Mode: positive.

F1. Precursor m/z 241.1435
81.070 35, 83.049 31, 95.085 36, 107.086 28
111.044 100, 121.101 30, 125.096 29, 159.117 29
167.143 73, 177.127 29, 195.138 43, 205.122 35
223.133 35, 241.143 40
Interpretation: The ion is C13H21O4+. Estimated probability 0.97. RT 5.8 min.

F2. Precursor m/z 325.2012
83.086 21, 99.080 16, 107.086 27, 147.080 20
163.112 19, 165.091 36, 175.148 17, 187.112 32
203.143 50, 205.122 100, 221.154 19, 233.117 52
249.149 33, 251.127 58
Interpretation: The ion is C18H29O5+. Estimated probability 0.99. RT 5.7 min.

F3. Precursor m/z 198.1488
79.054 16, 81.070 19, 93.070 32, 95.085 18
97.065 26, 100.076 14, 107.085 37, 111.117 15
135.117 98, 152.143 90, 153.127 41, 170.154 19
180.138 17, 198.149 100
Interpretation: The ion is C11H20NO2+. Estimated probability 1.00. RT 5.8 min.

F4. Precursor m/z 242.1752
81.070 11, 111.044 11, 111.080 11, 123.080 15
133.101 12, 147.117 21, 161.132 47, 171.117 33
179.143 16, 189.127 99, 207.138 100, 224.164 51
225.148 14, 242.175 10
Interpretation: The ion is C13H24NO3+. Estimated probability 0.99. RT 5.9 min.

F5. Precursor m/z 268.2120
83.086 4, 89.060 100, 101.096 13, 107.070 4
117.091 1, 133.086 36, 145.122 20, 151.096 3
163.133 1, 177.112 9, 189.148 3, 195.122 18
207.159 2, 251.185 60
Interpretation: Best structure, with high confidence: Tetraethyleneglycol monobutyl ether, CCCCOCCOCCOCCOCCO (C12H26O5, [M+NH4]+). Class: Organooxygen compounds. Estimated probability 0.92. RT 5.7 min.
Possible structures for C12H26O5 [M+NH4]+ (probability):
  Tetraethyleneglycol monobutyl ether, CCCCOCCOCCOCCOCCO, p=0.92
  not listed, p=0.08

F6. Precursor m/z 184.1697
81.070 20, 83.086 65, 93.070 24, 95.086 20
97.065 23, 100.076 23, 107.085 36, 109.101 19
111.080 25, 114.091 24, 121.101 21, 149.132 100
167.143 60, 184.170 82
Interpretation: The ion is C11H22NO+. Estimated probability 1.00. RT 6.0 min.

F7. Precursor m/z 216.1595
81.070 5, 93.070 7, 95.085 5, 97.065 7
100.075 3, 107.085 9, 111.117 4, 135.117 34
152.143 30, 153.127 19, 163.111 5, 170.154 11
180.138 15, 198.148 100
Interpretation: Ion C11H22NO3+, likely [M+H]+ of C11H21NO3; structure open. Estimated probability 1.00. RT 5.8 min.
Possible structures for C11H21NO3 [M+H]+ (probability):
  11-amino-11-oxoundecanoic acid, NC(=O)CCCCCCCCCC(=O)O (in silico), p=0.19
  11-amino-2-oxoundecanoic acid, NCCCCCCCCCC(=O)C(=O)O, p=0.03
  not listed, p=0.78

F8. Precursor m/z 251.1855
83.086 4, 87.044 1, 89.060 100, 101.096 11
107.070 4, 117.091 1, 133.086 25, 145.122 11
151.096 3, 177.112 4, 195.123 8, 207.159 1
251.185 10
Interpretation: [M+H]+, C12H26O5, C(CO)OCCOCCOCCOCCCC, Tetraethyleneglycol monobutyl ether [level 2]. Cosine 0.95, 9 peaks. Possibly an in-source product of F5. RT 5.6 min.

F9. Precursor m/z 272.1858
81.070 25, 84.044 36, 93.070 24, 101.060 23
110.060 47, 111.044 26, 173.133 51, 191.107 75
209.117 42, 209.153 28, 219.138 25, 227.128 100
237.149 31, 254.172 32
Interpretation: The ion is C14H26NO4+. Estimated probability 0.99. RT 5.7 min.

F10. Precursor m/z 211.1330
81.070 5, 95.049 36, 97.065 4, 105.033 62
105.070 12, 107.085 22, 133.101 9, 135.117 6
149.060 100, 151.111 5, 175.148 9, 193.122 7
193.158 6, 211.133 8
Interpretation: The ion is C12H19O3+. Estimated probability 1.00. RT 5.7 min.

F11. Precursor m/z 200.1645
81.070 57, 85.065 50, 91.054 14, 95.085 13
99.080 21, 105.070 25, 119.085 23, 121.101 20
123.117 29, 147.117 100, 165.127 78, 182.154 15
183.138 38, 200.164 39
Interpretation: The ion is C11H22NO2+. Estimated probability 0.96. RT 5.7 min.

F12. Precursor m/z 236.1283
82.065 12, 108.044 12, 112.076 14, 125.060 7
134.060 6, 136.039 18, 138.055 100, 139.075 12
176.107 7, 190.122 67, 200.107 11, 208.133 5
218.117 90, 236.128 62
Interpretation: The ion is C13H18NO3+. Estimated probability 0.99. RT 5.8 min.

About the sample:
Source given for the study: environmental samples
Acquired on: Q Exactive
Preparation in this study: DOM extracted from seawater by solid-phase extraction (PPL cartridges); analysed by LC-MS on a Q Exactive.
Sample: setting: coral reef; extract: solid-phase extraction (PPL); material: coral reef seawater dissolved organic matter; method: Q Exactive LC-MS
Project: DOM - Curacao Coral Reef
Accession: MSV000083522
